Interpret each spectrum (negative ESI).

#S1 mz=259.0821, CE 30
strong (>30%): 59.0139 [C2H3O2-] 87.0090 [C3H3O3-] 143.0718 [C7H11O3-]
Identity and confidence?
The ion is C11H15O7-. Retention time: 1738 s.

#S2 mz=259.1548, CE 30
strong (>30%): 59.0140 [C2H3O2-] 87.0089 [C3H3O3-] 143.0708 [C7H11O3-] 259.1534 [C13H23O5- precursor]
medium (5-30%): 97.0660 [C6H9O-] 148.0706 169.0630 181.9135
What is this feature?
The ion is C13H23O5-. Retention time: 1739 s.

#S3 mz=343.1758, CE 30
strong (>30%): 59.0138 [C2H3O2-] 87.0091 [C3H3O3-] 339.1327
medium (5-30%): 67.9386
Identity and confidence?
The ion is C17H27O7-. Retention time: 1739 s.

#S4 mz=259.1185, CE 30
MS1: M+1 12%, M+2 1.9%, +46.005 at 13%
strong (>30%): 59.0138 [C2H3O2-] 87.0086 [C3H3O3-] 259.1193 [C12H19O6- precursor]
medium (5-30%): 57.0345 [C3H5O-] 73.0293 [C3H5O2-] 87.0448 [C4H7O2-] 95.0500 [C6H7O-] 97.0657 [C6H9O-] 99.0449 [C5H7O2-] 111.0812 [C7H11O-] 113.0609 [C6H9O2-] 125.0609 [C7H9O2-] 127.0404 [C6H7O3-] 127.0766 [C7H11O2-] 143.0714 [C7H11O3-] 153.0914 [C9H13O2-] 199.0983 [C10H15O4-] 215.0931 [C10H15O5-]
weak (<5%): 155.0718 [C8H11O3-] 200.8599 241.0725 241.1082 [C12H17O5-]
What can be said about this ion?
The ion is C12H19O6-. Retention time: 1740 s.

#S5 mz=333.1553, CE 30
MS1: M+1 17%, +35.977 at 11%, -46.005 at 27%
strong (>30%): 59.0138 [C2H3O2-] 87.0089 [C3H3O3-]
medium (5-30%): 120.9281 124.9680
What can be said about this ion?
The ion is C15H25O8-. Retention time: 1740 s.

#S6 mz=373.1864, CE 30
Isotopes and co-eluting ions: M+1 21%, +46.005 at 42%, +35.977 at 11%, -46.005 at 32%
strong (>30%): 59.0140 [C2H3O2-] 87.0088 [C3H3O3-]
medium (5-30%): 57.0347 [C3H5O-] 95.8664 240.8789 294.8401
What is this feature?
The ion is C18H29O8-. Retention time: 1740 s.

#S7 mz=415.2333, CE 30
strong (>30%): 59.0138 [C2H3O2-]
medium (5-30%): 80.0063 143.0717 [C7H11O3-] 306.8919
What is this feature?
The ion is C21H35O8-. Retention time: 1741 s.

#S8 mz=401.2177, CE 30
strong (>30%): 59.0139 [C2H3O2-]
medium (5-30%): 97.1248 113.0623 238.9724
Identity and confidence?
The ion is C20H33O8-. Retention time: 1741 s.

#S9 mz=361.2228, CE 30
strong (>30%): 59.0137 [C2H3O2-]
medium (5-30%): 73.0296 [C3H5O2-] 199.2162 279.0170
What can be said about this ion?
The ion is C18H33O7-. Retention time: 1742 s.

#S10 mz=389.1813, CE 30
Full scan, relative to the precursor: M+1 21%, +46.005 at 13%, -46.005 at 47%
strong (>30%): 59.0138 [C2H3O2-]
medium (5-30%): 57.0345 [C3H5O-] 61.9883 87.0085 [C3H3O3-] 97.0656 [C6H9O-] 99.0449 [C5H7O2-] 113.0607 [C6H9O2-] 143.0713 [C7H11O3-] 329.1604 [C16H25O7-]
weak (<5%): 73.0293 [C3H5O2-] 87.0451 95.0503 112.9859 115.0400 127.0401 129.0557 139.0764 [C8H11O2-] 145.0509 155.0714 185.0815 199.0979 259.1185
Which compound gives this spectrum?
The ion is C18H29O9-. Retention time: 1743 s.

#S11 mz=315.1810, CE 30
strong (>30%): 59.0138 [C2H3O2-] 87.0087 [C3H3O3-]
medium (5-30%): 64.9671
What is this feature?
The ion is C16H27O6-. Retention time: 1743 s.

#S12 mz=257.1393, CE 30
strong (>30%): 57.0345 [C3H5O-] 87.0087 [C3H3O3-] 153.0921 [C9H13O2-] 257.1402 [C13H21O5- precursor]
medium (5-30%): 59.0138 [C2H3O2-] 73.0293 [C3H5O2-] 83.0501 [C5H7O-] 87.0450 [C4H7O2-] 97.0658 [C6H9O-] 99.0448 [C5H7O2-] 111.0451 [C6H7O2-] 111.0810 [C7H11O-] 113.0606 [C6H9O2-] 115.0397 [C5H7O3-] 137.0609 [C8H9O2-] 139.0767 [C8H11O2-] 155.0712 [C8H11O3-] 173.0458 [C7H9O5-] 195.1023 [C11H15O3-] 197.0818 [C10H13O4-] 213.1133 [C11H17O4-] 239.0934
Which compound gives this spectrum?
The ion is C13H21O5-. Retention time: 1744 s.

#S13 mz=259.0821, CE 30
strong (>30%): 59.0139 [C2H3O2-] 87.0090 [C3H3O3-] 259.0859
What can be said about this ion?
The ion is C11H15O7-. Retention time: 1744 s.

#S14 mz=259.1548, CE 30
strong (>30%): 59.0139 [C2H3O2-] 87.0089 [C3H3O3-] 99.0453 [C5H7O2-] 259.1563 [C13H23O5- precursor]
medium (5-30%): 56.9215 57.0349 [C3H5O-] 97.8572 98.1195
Best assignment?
The ion is C13H23O5-. Retention time: 1745 s.

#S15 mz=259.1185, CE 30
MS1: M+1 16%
strong (>30%): 59.0138 [C2H3O2-] 87.0086 [C3H3O3-] 259.1192 [C12H19O6- precursor]
medium (5-30%): 57.0346 [C3H5O-] 73.0294 [C3H5O2-] 87.0452 [C4H7O2-] 95.0502 [C6H7O-] 97.0658 [C6H9O-] 99.0450 [C5H7O2-] 111.0814 [C7H11O-] 113.0606 [C6H9O2-] 127.0401 [C6H7O3-] 127.0767 [C7H11O2-] 143.0712 [C7H11O3-] 153.0919 [C9H13O2-] 155.0717 [C8H11O3-] 215.0918 [C10H15O5-]
weak (<5%): 101.0245 [C4H5O3-] 125.0611 [C7H9O2-] 145.0512 [C6H9O4-] 200.8593 241.1084 [C12H17O5-]
What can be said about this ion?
The ion is C12H19O6-. Retention time: 1745 s.

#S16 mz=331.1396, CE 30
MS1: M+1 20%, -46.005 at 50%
strong (>30%): 59.0138 [C2H3O2-]
medium (5-30%): 87.0090 [C3H3O3-] 271.1203
Identity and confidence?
The ion is C15H23O8-. Retention time: 1745 s.

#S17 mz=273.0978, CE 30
strong (>30%): 59.0139 [C2H3O2-] 87.0085 [C3H3O3-] 213.0768 [C10H13O5-] 273.0995 [C12H17O7- precursor]
medium (5-30%): 97.0663 [C6H9O-] 163.0991 193.1185
Best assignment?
The ion is C12H17O7-. Retention time: 1746 s.

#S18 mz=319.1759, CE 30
strong (>30%): 59.0139 [C2H3O2-] 87.0089 [C3H3O3-]
medium (5-30%): 79.0142 104.0230 150.0876
Identity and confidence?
The ion is C15H27O7-. Retention time: 1746 s.

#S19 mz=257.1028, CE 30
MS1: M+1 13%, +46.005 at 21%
strong (>30%): 52.9396 59.0137 [C2H3O2-] 87.0090 [C3H3O3-] 97.0666 [C6H9O-] 105.9847
What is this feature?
The ion is C12H17O6-. Retention time: 1746 s.

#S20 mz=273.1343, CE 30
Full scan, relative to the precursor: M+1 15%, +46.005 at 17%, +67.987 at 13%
strong (>30%): 59.0138 [C2H3O2-] 87.0086 [C3H3O3-] 213.0767 [C10H13O5-] 273.1353 [C13H21O6- precursor]
medium (5-30%): 57.0345 [C3H5O-] 73.0294 [C3H5O2-] 85.0295 [C4H5O2-] 87.0450 [C4H7O2-] 97.0654 [C6H9O-] 99.0449 [C5H7O2-] 113.0605 [C6H9O2-] 125.0610 [C7H9O2-] 125.0975 [C8H13O-] 127.0402 [C6H7O3-] 129.0561 [C6H9O3-] 139.0760 [C8H11O2-] 143.0713 [C7H11O3-] 169.0868 [C9H13O3-] 185.0821 [C9H13O4-] 231.0872 [C10H15O6-] 255.1244 [C13H19O5-]
weak (<5%): 111.0455 [C6H7O2-]
Best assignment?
The ion is C13H21O6-. Retention time: 1747 s.

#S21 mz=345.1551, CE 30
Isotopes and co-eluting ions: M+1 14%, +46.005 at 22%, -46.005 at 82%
strong (>30%): 59.0140 [C2H3O2-] 87.0086 [C3H3O3-] 345.1565 [C16H25O8- precursor]
medium (5-30%): 53.0033 [C3HO-] 99.0458 [C5H7O2-] 159.0234
Identity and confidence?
The ion is C16H25O8-. Retention time: 1747 s.

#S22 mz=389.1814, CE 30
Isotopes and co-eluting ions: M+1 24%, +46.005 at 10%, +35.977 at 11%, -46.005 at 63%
strong (>30%): 59.0138 [C2H3O2-]
medium (5-30%): 87.0087 [C3H3O3-] 97.0662 [C6H9O-] 113.0616 [C6H9O2-] 257.0428
Identity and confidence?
The ion is C18H29O9-. Retention time: 1748 s.

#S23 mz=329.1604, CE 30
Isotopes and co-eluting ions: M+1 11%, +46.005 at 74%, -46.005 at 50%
strong (>30%): 59.0138 [C2H3O2-] 87.0086 [C3H3O3-] 143.0712 [C7H11O3-] 329.1608 [C16H25O7- precursor]
medium (5-30%): 57.0346 [C3H5O-] 73.0294 [C3H5O2-] 87.0452 [C4H7O2-] 97.0294 [C5H5O2-] 97.0656 [C6H9O-] 99.0449 [C5H7O2-] 113.0606 [C6H9O2-] 125.0605 [C7H9O2-] 129.0558 [C6H9O3-] 269.2128 295.2296 311.1493 [C16H23O6-] 311.2230
weak (<5%): 111.0451 [C6H7O2-] 115.0399 [C5H7O3-] 127.0399 [C6H7O3-] 139.0764 [C8H11O2-] 293.2133
Which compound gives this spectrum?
The ion is C16H25O7-. Retention time: 1749 s.

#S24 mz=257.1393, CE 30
strong (>30%): 59.0141 [C2H3O2-] 87.0089 [C3H3O3-] 137.0614 [C8H9O2-] 155.0719 [C8H11O3-] 227.7555 246.2212 257.1404 [C13H21O5- precursor]
Which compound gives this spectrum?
The ion is C13H21O5-. Retention time: 1749 s.

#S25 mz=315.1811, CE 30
strong (>30%): 59.0137 [C2H3O2-]
medium (5-30%): 52.0616 87.0089 [C3H3O3-]
Annotation?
The ion is C16H27O6-. Retention time: 1749 s.

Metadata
MS platform: Thermo Orbitrap ID-X Tribrid
Study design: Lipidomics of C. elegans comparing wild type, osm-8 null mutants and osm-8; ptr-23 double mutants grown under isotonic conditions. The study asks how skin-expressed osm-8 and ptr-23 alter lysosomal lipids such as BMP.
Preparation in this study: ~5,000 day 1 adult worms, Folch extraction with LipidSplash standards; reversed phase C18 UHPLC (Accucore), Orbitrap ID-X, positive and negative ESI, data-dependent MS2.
Method: negative mode lipidomics, C18
Run type: pooled QC
Run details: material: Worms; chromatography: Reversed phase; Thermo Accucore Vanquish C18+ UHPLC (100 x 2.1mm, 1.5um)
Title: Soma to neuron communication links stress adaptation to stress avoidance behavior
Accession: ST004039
